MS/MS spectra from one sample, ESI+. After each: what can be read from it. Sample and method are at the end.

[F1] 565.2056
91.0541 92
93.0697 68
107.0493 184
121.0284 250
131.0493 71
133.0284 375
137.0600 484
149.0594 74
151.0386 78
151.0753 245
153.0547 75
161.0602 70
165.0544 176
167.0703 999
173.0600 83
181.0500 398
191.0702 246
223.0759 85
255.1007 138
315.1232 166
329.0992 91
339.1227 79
Ion formula C31H33O10+; adduct and structure open. Retention 4.7 min.
Peaks: 339.1227 C20H19O5+; 315.1232 C18H19O5+; 255.1007 C16H15O3+; 223.0759 C15H11O2+; 191.0702 C11H11O3+; 181.0500 C9H9O4+; 173.0600 C11H9O2+; 167.0703 C9H11O3+; 165.0544 C9H9O3+; 161.0602 C10H9O2+; 153.0547 C8H9O3+; 151.0753 C9H11O2+; 151.0386 C8H7O3+; 149.0594 C9H9O2+; 137.0600 C8H9O2+; 133.0284 C8H5O2+; 131.0493 C9H7O+; 121.0284 C7H5O2+; 107.0493 C7H7O+; 93.0697 C7H9+; 91.0541 C7H7+

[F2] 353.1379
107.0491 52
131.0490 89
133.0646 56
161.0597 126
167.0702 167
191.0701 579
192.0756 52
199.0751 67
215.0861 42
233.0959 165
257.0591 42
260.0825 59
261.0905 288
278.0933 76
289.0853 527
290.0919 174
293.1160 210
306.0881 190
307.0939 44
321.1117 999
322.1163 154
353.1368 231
Ion formula C21H21O5+; adduct and structure open. Retention 4.6 min.
Peaks: 353.1368 C21H21O5+ (precursor); 321.1117 C20H17O4+ (loss of CH4O); 306.0881 C19H14O4+•; 293.1160 C19H17O3+ (loss of C2H4O2); 289.0853 C19H13O3+ (loss of C2H8O2); 261.0905 C18H13O2+ (loss of C3H8O3); 233.0959 C17H13O+ (loss of C4H8O4); 215.0861 C17H11+ (loss of C4H10O5); 199.0751 C13H11O2+ (loss of C8H10O3); 191.0701 C11H11O3+ (loss of C10H10O2); 167.0702 C9H11O3+ (loss of C12H10O2); 161.0597 C10H9O2+ (loss of C11H12O3); 133.0646 C9H9O+; 131.0490 C9H7O+; 107.0491 C7H7O+

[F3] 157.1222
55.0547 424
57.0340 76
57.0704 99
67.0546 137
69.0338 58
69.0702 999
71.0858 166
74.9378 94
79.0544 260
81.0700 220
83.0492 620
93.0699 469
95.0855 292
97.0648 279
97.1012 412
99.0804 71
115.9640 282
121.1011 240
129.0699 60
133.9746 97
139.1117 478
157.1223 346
C9H17O2+; most likely C9H16O2 as [M+H]+. No structure assigned. Class: Lactones. Retention 4.7 min.
Peaks: 157.1223 C9H17O2+ (precursor); 139.1117 C9H15O+ (loss of H2O); 121.1011 C9H13+ (loss of 2 H2O); 99.0804 C6H11O+ (loss of C3H6O); 97.1012 C7H13+ (loss of C2H4O2); 97.0648 C6H9O+ (loss of C3H8O); 95.0855 C7H11+ (loss of C2H6O2); 93.0699 C7H9+ (loss of C2H8O2); 83.0492 C5H7O+ (loss of C4H10O); 81.0700 C6H9+ (loss of C3H8O2); 79.0544 C6H7+ (loss of C3H10O2); 71.0858 C5H11+ (loss of C4H6O2); 69.0702 C5H9+ (loss of C4H8O2); 69.0338 C4H5O+ (loss of C5H12O); 67.0546 C5H7+ (loss of C4H10O2); 57.0704 C4H9+ (loss of C5H8O2); 57.0340 C3H5O+ (loss of C6H12O); 55.0547 C4H7+ (loss of C5H10O2)
Possible structures for C9H16O2 [M+H]+ (probability): Hept-trans-2-en-1-yl acetate, CCCCC=CCOC(C)=O, p=7%; hex-2-en-1-yl propanoate, CCCC=CCOC(=O)CC, p=6%; Delta-nonalactone, CCCCC1CCCC(=O)O1, p=4%; Allyl hexanoate, C=CCOC(=O)CCCCC, p=3%; something else, p=80%

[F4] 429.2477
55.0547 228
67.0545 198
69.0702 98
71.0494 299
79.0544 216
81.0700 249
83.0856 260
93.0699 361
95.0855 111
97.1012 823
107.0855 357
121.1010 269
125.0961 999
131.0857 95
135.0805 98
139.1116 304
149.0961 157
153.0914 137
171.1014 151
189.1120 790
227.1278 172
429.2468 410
Ion formula C22H37O8+; adduct and structure open. Retention 4.5 min.
Peaks: 429.2468 C22H37O8+ (precursor); 227.1278 C12H19O4+; 189.1120 C9H17O4+; 171.1014 C9H15O3+; 153.0914 C9H13O2+; 149.0961 C10H13O+; 139.1116 C9H15O+; 135.0805 C9H11O+; 131.0857 C10H11+; 125.0961 C8H13O+; 121.1010 C9H13+; 107.0855 C8H11+; 97.1012 C7H13+; 95.0855 C7H11+; 93.0699 C7H9+; 83.0856 C6H11+; 81.0700 C6H9+; 79.0544 C6H7+; 71.0494 C4H7O+; 69.0702 C5H9+; 67.0545 C5H7+; 55.0547 C4H7+

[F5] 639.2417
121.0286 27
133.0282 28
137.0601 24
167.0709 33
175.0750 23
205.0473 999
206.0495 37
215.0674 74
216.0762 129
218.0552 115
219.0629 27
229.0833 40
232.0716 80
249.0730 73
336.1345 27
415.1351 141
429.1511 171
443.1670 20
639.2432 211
C32H40NaO12+; most likely C32H40O12 as [M+Na]+. No structure assigned. Retention 4.7 min.
Peaks: 639.2432 C32H40NaO12+ (precursor); 429.1511 C21H26NaO8+; 415.1351 C20H24NaO8+; 249.0730 C11H14NaO5+; 218.0552 C10H11NaO4+•; 216.0762 C11H13NaO3+•; 215.0674 C11H12NaO3+; 205.0473 C9H10NaO4+

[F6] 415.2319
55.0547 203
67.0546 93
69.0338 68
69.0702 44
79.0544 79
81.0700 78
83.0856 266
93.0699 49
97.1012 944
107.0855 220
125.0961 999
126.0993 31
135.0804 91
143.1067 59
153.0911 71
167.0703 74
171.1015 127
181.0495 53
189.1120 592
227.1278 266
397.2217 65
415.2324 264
Ion formula C21H35O8+; adduct and structure open. Retention 4.5 min.
Peaks: 415.2324 C21H35O8+ (precursor); 397.2217 C21H33O7+ (loss of H2O); 227.1278 C12H19O4+ (loss of C9H16O4); 189.1120 C9H17O4+; 181.0495 C9H9O4+; 171.1015 C9H15O3+; 167.0703 C9H11O3+; 153.0911 C9H13O2+; 143.1067 C8H15O2+; 135.0804 C9H11O+; 125.0961 C8H13O+; 107.0855 C8H11+; 97.1012 C7H13+; 93.0699 C7H9+; 83.0856 C6H11+; 81.0700 C6H9+; 79.0544 C6H7+; 69.0702 C5H9+; 69.0338 C4H5O+; 67.0546 C5H7+; 55.0547 C4H7+

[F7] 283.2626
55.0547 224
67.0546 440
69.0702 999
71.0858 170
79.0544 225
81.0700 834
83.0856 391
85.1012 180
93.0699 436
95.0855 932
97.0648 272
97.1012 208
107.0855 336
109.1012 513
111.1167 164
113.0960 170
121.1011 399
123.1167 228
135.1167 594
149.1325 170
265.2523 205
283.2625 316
C18H35O2+; most likely C18H34O2 as [M+H]+. No structure assigned. Retention 4.6 min.
Peaks: 283.2625 C18H35O2+ (precursor); 265.2523 C18H33O+ (loss of H2O); 149.1325 C11H17+ (loss of C7H18O2); 135.1167 C10H15+ (loss of C8H20O2); 123.1167 C9H15+ (loss of C9H20O2); 121.1011 C9H13+ (loss of C9H22O2); 113.0960 C7H13O+ (loss of C11H22O); 111.1167 C8H15+ (loss of C10H20O2); 109.1012 C8H13+ (loss of C10H22O2); 107.0855 C8H11+ (loss of C10H24O2); 97.1012 C7H13+ (loss of C11H22O2); 97.0648 C6H9O+ (loss of C12H26O); 95.0855 C7H11+ (loss of C11H24O2); 93.0699 C7H9+ (loss of C11H26O2); 85.1012 C6H13+ (loss of C12H22O2); 83.0856 C6H11+; 81.0700 C6H9+; 79.0544 C6H7+; 71.0858 C5H11+; 69.0702 C5H9+; 67.0546 C5H7+; 55.0547 C4H7+

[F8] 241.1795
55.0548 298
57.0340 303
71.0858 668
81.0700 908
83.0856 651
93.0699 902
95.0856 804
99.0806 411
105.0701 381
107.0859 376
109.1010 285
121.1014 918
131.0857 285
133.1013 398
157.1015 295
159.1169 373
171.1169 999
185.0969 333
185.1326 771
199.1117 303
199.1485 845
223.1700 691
Ion formula C14H25O3+; adduct and structure open. Retention 4.8 min.
Peaks: 223.1700 C14H23O2+ (loss of H2O); 171.1169 C13H15+ (loss of CH10O3); 159.1169 C12H15+ (loss of C2H10O3); 157.1015 C12H13+ (loss of C2H12O3); 131.0857 C10H11+ (loss of C4H14O3); 121.1014 C9H13+ (loss of C5H12O3); 109.1010 C8H13+ (loss of C6H12O3); 107.0859 C8H11+ (loss of C6H14O3); 105.0701 C8H9+ (loss of C6H16O3); 99.0806 C6H11O+ (loss of C8H14O2); 95.0856 C7H11+ (loss of C7H14O3); 93.0699 C7H9+ (loss of C7H16O3); 83.0856 C6H11+ (loss of C8H14O3); 81.0700 C6H9+ (loss of C8H16O3); 71.0858 C5H11+ (loss of C9H14O3); 57.0340 C3H5O+ (loss of C11H20O2); 55.0548 C4H7+ (loss of C10H18O3)

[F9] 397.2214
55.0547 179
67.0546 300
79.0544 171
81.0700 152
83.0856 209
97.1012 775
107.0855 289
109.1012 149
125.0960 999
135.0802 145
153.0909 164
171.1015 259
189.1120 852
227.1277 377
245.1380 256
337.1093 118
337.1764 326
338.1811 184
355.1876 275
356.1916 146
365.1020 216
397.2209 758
Ion formula C21H33O7+; adduct and structure open. This ion alone may not settle the call. Retention 4.6 min.
Peaks: 397.2209 C21H33O7+ (precursor); 245.1380 C12H21O5+ (loss of C9H12O2); 227.1277 C12H19O4+ (loss of C9H14O3); 189.1120 C9H17O4+; 171.1015 C9H15O3+; 153.0909 C9H13O2+; 135.0802 C9H11O+; 125.0960 C8H13O+; 109.1012 C8H13+; 107.0855 C8H11+; 97.1012 C7H13+; 83.0856 C6H11+; 81.0700 C6H9+; 79.0544 C6H7+; 67.0546 C5H7+; 55.0547 C4H7+

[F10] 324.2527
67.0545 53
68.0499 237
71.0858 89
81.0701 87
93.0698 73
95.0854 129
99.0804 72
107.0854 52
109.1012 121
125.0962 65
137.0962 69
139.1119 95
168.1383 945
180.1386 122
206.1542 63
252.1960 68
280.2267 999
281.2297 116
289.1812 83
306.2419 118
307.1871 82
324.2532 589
Ion formula C19H34NO3+; adduct and structure open. Retention 4.7 min.
Peaks: 324.2532 C19H34NO3+ (precursor); 306.2419 C19H32NO2+ (loss of H2O); 280.2267 C17H30NO2+ (loss of C2H4O); 252.1960 C15H26NO2+ (loss of C4H8O); 206.1542 C13H20NO+ (loss of C6H14O2); 180.1386 C11H18NO+ (loss of C8H16O2); 168.1383 C10H18NO+ (loss of C9H16O2); 139.1119 C9H15O+ (loss of C10H19NO2); 137.0962 C9H13O+ (loss of C10H21NO2); 125.0962 C8H13O+ (loss of C11H21NO2); 109.1012 C8H13+; 107.0854 C8H11+; 99.0804 C6H11O+; 95.0854 C7H11+; 93.0698 C7H9+; 81.0701 C6H9+; 71.0858 C5H11+; 68.0499 C4H6N+; 67.0545 C5H7+

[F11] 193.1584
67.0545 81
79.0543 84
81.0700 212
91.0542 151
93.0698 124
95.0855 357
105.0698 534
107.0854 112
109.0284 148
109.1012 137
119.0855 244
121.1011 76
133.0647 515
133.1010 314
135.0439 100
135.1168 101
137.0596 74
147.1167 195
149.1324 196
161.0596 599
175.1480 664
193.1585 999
Ion formula C13H21O+; adduct and structure open. Retention 4.5 min.
Peaks: 193.1585 C13H21O+ (precursor); 175.1480 C13H19+ (loss of H2O); 149.1324 C11H17+ (loss of C2H4O); 147.1167 C11H15+ (loss of C2H6O); 135.1168 C10H15+ (loss of C3H6O); 133.1010 C10H13+ (loss of C3H8O); 121.1011 C9H13+ (loss of C4H8O); 119.0855 C9H11+ (loss of C4H10O); 109.1012 C8H13+ (loss of C5H8O); 107.0854 C8H11+ (loss of C5H10O); 105.0698 C8H9+ (loss of C5H12O); 95.0855 C7H11+ (loss of C6H10O); 93.0698 C7H9+ (loss of C6H12O); 91.0542 C7H7+ (loss of C6H14O); 81.0700 C6H9+ (loss of C7H12O); 79.0543 C6H7+ (loss of C7H14O); 67.0545 C5H7+ (loss of C8H14O)

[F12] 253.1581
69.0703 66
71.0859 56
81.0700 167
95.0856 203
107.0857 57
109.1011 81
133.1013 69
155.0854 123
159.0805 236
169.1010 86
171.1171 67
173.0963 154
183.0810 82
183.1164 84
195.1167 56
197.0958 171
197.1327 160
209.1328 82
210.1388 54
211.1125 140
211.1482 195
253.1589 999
Ion formula C18H21O+; adduct and structure open. Retention 4.6 min.
Peaks: 253.1589 C18H21O+ (precursor); 211.1482 C16H19+ (loss of C2H2O); 211.1125 C15H15O+ (loss of C3H6); 209.1328 C16H17+ (loss of C2H4O); 197.1327 C15H17+ (loss of C3H4O); 197.0958 C14H13O+ (loss of C4H8); 195.1167 C15H15+ (loss of C3H6O); 183.1164 C14H15+ (loss of C4H6O); 183.0810 C13H11O+ (loss of C5H10); 173.0963 C12H13O+ (loss of C6H8); 171.1171 C13H15+ (loss of C5H6O); 169.1010 C13H13+ (loss of C5H8O); 159.0805 C11H11O+ (loss of C7H10); 155.0854 C12H11+ (loss of C6H10O); 133.1013 C10H13+ (loss of C8H8O); 109.1011 C8H13+ (loss of C10H8O); 107.0857 C8H11+ (loss of C10H10O); 95.0856 C7H11+ (loss of C11H10O); 81.0700 C6H9+ (loss of C12H12O); 71.0859 C5H11+ (loss of C13H10O); 69.0703 C5H9+ (loss of C13H12O)

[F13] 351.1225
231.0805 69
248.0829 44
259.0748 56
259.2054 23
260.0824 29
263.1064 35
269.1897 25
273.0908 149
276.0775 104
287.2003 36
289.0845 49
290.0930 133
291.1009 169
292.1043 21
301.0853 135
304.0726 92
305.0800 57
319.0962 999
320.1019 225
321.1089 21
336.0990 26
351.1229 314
Ion formula C21H19O5+; adduct and structure open. Retention 4.6 min.
Peaks: 351.1229 C21H19O5+ (precursor); 319.0962 C20H15O4+ (loss of CH4O); 305.0800 C19H13O4+ (loss of C2H6O); 301.0853 C20H13O3+ (loss of CH6O2); 291.1009 C19H15O3+ (loss of C2H4O2); 290.0930 C19H14O3+•; 276.0775 C18H12O3+•; 273.0908 C19H13O2+ (loss of C2H6O3); 259.0748 C18H11O2+ (loss of C3H8O3); 231.0805 C17H11O+ (loss of C4H8O4)

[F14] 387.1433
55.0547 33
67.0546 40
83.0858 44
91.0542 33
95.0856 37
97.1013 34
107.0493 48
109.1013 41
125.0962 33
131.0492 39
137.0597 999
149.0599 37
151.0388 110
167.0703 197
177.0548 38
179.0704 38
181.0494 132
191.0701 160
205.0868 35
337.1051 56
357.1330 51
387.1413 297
Ion formula C21H23O7+; adduct and structure open. Retention 4.8 min.
Peaks: 387.1413 C21H23O7+ (precursor); 357.1330 C20H21O6+ (loss of CH2O); 191.0701 C11H11O3+ (loss of C10H12O4); 181.0494 C9H9O4+; 167.0703 C9H11O3+; 151.0388 C8H7O3+; 137.0597 C8H9O2+; 109.1013 C8H13+; 107.0493 C7H7O+; 83.0858 C6H11+

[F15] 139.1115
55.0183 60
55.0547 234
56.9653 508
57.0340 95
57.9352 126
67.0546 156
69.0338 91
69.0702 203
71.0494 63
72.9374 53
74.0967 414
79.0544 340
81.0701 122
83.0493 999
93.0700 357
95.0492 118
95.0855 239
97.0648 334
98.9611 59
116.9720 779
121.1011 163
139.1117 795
Ion formula C9H15O+; adduct and structure open. Retention 4.7 min.
Peaks: 139.1117 C9H15O+ (precursor); 121.1011 C9H13+ (loss of H2O); 97.0648 C6H9O+ (loss of C3H6); 95.0855 C7H11+ (loss of C2H4O); 95.0492 C6H7O+ (loss of C3H8); 93.0700 C7H9+ (loss of C2H6O); 83.0493 C5H7O+ (loss of C4H8); 81.0701 C6H9+ (loss of C3H6O); 79.0544 C6H7+ (loss of C3H8O); 71.0494 C4H7O+ (loss of C5H8); 69.0702 C5H9+ (loss of C4H6O); 69.0338 C4H5O+ (loss of C5H10); 67.0546 C5H7+ (loss of C4H8O); 57.0340 C3H5O+ (loss of C6H10); 55.0547 C4H7+ (loss of C5H8O); 55.0183 C3H3O+ (loss of C6H12)

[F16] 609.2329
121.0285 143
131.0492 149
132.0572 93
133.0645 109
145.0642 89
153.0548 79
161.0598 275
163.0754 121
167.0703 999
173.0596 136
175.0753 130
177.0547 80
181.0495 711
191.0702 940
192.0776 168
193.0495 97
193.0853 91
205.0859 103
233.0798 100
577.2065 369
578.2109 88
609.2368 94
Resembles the [M+H]+ spectrum of HDPP-syringaresinol (COc1cc(C(=O)C(CO)Oc2c(OC)cc(C3OCC4C(c5cc(OC)c(O)c(OC)c5)OCC34)cc2OC)cc(OC)c1O, m/z 643.2385); the precursor differs by -H2O2. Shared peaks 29, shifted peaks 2. So [M+H]+ of C33H36O11. The link is tentative. Retention 4.7 min.
Peaks: 609.2368 C33H37O11+ (precursor); 233.0798 C13H13O4+; 205.0859 C12H13O3+; 193.0853 C11H13O3+; 192.0776 C11H12O3+•; 191.0702 C11H11O3+; 181.0495 C9H9O4+; 175.0753 C11H11O2+; 173.0596 C11H9O2+; 167.0703 C9H11O3+; 163.0754 C10H11O2+; 161.0598 C10H9O2+; 153.0548 C8H9O3+; 145.0642 C10H9O+; 133.0645 C9H9O+; 131.0492 C9H7O+

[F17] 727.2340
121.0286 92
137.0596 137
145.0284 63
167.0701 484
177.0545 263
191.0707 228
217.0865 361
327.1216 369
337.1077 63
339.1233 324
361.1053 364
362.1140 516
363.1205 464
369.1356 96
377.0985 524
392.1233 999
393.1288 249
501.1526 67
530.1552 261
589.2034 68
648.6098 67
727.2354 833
C38H40NaO13+; most likely C38H40O13 as [M+Na]+. No structure assigned. Retention 4.6 min.
Peaks: 727.2354 C38H40NaO13+ (precursor); 589.2034 C31H34NaO10+ (loss of C7H6O3); 392.1233 C21H21NaO6+•; 377.0985 C20H18NaO6+; 369.1356 C12H26NaO11+; 363.1205 C20H20NaO5+; 362.1140 C22H18O5+•; 361.1053 C20H18NaO5+; 339.1233 C20H19O5+; 337.1077 C20H17O5+; 327.1216 C19H19O5+; 217.0865 C13H13O3+; 191.0707 C11H11O3+; 177.0545 C10H9O3+; 167.0701 C9H11O3+; 145.0284 C9H5O2+; 137.0596 C8H9O2+; 121.0286 C7H5O2+

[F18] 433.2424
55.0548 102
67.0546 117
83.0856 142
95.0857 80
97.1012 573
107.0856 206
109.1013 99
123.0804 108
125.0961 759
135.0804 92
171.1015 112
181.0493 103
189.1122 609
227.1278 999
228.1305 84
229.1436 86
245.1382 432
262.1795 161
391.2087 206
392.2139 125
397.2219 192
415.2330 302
Best ion formula, uncertain: C21H37O9+. Retention 4.6 min.
Peaks: 415.2330 C21H35O8+ (loss of H2O); 397.2219 C21H33O7+ (loss of 2 H2O); 245.1382 C12H21O5+ (loss of C9H16O4); 229.1436 C12H21O4+; 227.1278 C12H19O4+; 189.1122 C9H17O4+; 181.0493 C9H9O4+; 171.1015 C9H15O3+; 135.0804 C9H11O+; 125.0961 C8H13O+; 123.0804 C8H11O+; 109.1013 C8H13+; 107.0856 C8H11+; 97.1012 C7H13+; 95.0857 C7H11+; 83.0856 C6H11+; 67.0546 C5H7+; 55.0548 C4H7+

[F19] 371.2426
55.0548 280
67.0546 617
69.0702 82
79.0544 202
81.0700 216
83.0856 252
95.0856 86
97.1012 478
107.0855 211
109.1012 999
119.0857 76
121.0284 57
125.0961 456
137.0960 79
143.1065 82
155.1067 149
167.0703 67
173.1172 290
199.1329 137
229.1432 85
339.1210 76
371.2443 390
C20H35O6+; most likely C20H34O6 as [M+H]+. No structure assigned. Retention 4.8 min.
Peaks: 371.2443 C20H35O6+ (precursor); 229.1432 C12H21O4+ (loss of C8H14O2); 199.1329 C11H19O3+ (loss of C9H16O3); 173.1172 C9H17O3+ (loss of C11H18O3); 167.0703 C9H11O3+; 155.1067 C9H15O2+; 143.1065 C8H15O2+; 137.0960 C9H13O+; 125.0961 C8H13O+; 121.0284 C7H5O2+; 119.0857 C9H11+; 109.1012 C8H13+; 107.0855 C8H11+; 97.1012 C7H13+; 95.0856 C7H11+; 83.0856 C6H11+; 81.0700 C6H9+; 79.0544 C6H7+; 69.0702 C5H9+; 67.0546 C5H7+; 55.0548 C4H7+

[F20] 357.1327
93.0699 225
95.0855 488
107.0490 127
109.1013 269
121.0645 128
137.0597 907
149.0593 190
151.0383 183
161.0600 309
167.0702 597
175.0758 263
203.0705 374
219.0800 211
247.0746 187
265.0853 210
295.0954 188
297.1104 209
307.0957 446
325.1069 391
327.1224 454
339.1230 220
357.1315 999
Ion formula C20H21O6+; adduct and structure open. Retention 4.7 min.
Peaks: 357.1315 C20H21O6+ (precursor); 339.1230 C20H19O5+ (loss of H2O); 327.1224 C19H19O5+ (loss of CH2O); 325.1069 C19H17O5+ (loss of CH4O); 307.0957 C19H15O4+ (loss of CH6O2); 295.0954 C18H15O4+ (loss of C2H6O2); 265.0853 C17H13O3+ (loss of C3H8O3); 247.0746 C17H11O2+ (loss of C3H10O4); 219.0800 C16H11O+ (loss of C4H10O5); 203.0705 C12H11O3+ (loss of C8H10O3); 175.0758 C11H11O2+ (loss of C9H10O4); 167.0702 C9H11O3+ (loss of C11H10O3); 161.0600 C10H9O2+ (loss of C10H12O4); 151.0383 C8H7O3+; 149.0593 C9H9O2+; 137.0597 C8H9O2+; 121.0645 C8H9O+; 109.1013 C8H13+; 107.0490 C7H7O+; 95.0855 C7H11+; 93.0699 C7H9+

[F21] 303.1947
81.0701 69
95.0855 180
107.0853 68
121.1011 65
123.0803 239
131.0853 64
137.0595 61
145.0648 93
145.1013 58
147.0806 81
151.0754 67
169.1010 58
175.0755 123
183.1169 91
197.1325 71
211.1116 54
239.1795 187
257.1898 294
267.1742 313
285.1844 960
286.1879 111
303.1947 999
Level 3: related to the [M+H]+ ion of parthenolide, C=C1C(=O)OC2C1CCC(C)=CCCC1(C)OC21, with +C4H6 (+54.0470 Da). 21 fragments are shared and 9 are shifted. Formula C19H26O3, [M+H]+. The formula is firmer than the structure. Retention 4.6 min.
Peaks: 303.1947 C19H27O3+ (precursor); 285.1844 C19H25O2+ (loss of H2O); 267.1742 C19H23O+ (loss of 2 H2O); 257.1898 C18H25O+ (loss of CH2O2); 239.1795 C18H23+ (loss of CH2O2 + H2O); 197.1325 C15H17+ (loss of C4H10O3); 183.1169 C14H15+ (loss of C5H12O3); 175.0755 C11H11O2+ (loss of C8H16O); 151.0754 C9H11O2+ (loss of C10H16O); 147.0806 C10H11O+ (loss of C9H16O2); 145.1013 C11H13+ (loss of C8H14O3); 137.0595 C8H9O2+ (loss of C11H18O); 131.0853 C10H11+ (loss of C9H16O3); 123.0803 C8H11O+ (loss of C11H16O2); 121.1011 C9H13+ (loss of C10H14O3); 107.0853 C8H11+ (loss of C11H16O3); 95.0855 C7H11+; 81.0701 C6H9+

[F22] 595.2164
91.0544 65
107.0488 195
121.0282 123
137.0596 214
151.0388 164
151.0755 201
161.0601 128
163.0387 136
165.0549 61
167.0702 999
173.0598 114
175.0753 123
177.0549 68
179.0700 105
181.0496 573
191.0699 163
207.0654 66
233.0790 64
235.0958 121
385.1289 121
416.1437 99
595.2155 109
Ion formula C32H35O11+; adduct and structure open. Retention 4.5 min.
Peaks: 595.2155 C32H35O11+ (precursor); 385.1289 C21H21O7+; 235.0958 C13H15O4+; 207.0654 C11H11O4+; 191.0699 C11H11O3+; 181.0496 C9H9O4+; 179.0700 C10H11O3+; 177.0549 C10H9O3+; 175.0753 C11H11O2+; 173.0598 C11H9O2+; 167.0702 C9H11O3+; 165.0549 C9H9O3+; 163.0387 C9H7O3+; 161.0601 C10H9O2+; 151.0755 C9H11O2+; 151.0388 C8H7O3+; 137.0596 C8H9O2+; 121.0282 C7H5O2+; 107.0488 C7H7O+; 91.0544 C7H7+

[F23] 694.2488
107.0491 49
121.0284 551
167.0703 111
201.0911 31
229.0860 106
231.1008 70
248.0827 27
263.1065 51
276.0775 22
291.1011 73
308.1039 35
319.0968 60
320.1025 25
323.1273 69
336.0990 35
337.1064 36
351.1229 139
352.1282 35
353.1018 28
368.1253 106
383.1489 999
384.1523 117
C36H40NO13+; most likely C36H36O13 as [M+NH4]+. No structure assigned. Retention 4.7 min.
Peaks: 383.1489 C22H23O6+; 368.1253 C21H20O6+•; 351.1229 C21H19O5+; 323.1273 C20H19O4+; 319.0968 C20H15O4+; 291.1011 C19H15O3+; 263.1065 C18H15O2+; 231.1008 C14H15O3+; 229.0860 C14H13O3+; 167.0703 C9H11O3+; 121.0284 C7H5O2+; 107.0491 C7H7O+

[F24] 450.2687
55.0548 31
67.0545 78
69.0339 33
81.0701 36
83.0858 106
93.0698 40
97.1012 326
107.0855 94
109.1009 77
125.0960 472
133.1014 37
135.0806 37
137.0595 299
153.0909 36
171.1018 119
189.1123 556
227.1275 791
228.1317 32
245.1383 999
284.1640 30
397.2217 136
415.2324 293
Best ion formula, uncertain: C21H40NO9+. Retention 4.6 min.
Peaks: 415.2324 C21H35O8+ (loss of H2O + NH3); 397.2217 C21H33O7+ (loss of 2 H2O + NH3); 245.1383 C12H21O5+; 227.1275 C12H19O4+; 189.1123 C9H17O4+; 171.1018 C9H15O3+; 137.0595 C8H9O2+; 125.0960 C8H13O+; 109.1009 C8H13+; 107.0855 C8H11+; 97.1012 C7H13+; 83.0858 C6H11+; 67.0545 C5H7+

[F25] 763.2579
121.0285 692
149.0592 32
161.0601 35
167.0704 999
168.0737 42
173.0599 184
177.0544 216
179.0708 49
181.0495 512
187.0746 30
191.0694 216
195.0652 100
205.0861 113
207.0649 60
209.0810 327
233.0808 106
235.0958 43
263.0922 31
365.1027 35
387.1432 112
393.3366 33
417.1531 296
Unassigned. Retention 4.8 min.

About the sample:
Instrument: Q Exactive
Study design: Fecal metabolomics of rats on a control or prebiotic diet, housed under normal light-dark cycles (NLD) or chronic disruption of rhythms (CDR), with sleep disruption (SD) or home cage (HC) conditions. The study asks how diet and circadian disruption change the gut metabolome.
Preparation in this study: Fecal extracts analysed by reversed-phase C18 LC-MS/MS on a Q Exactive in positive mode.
Run type: medium control
Data set: ONR Primary - Rat - fecal
Accession: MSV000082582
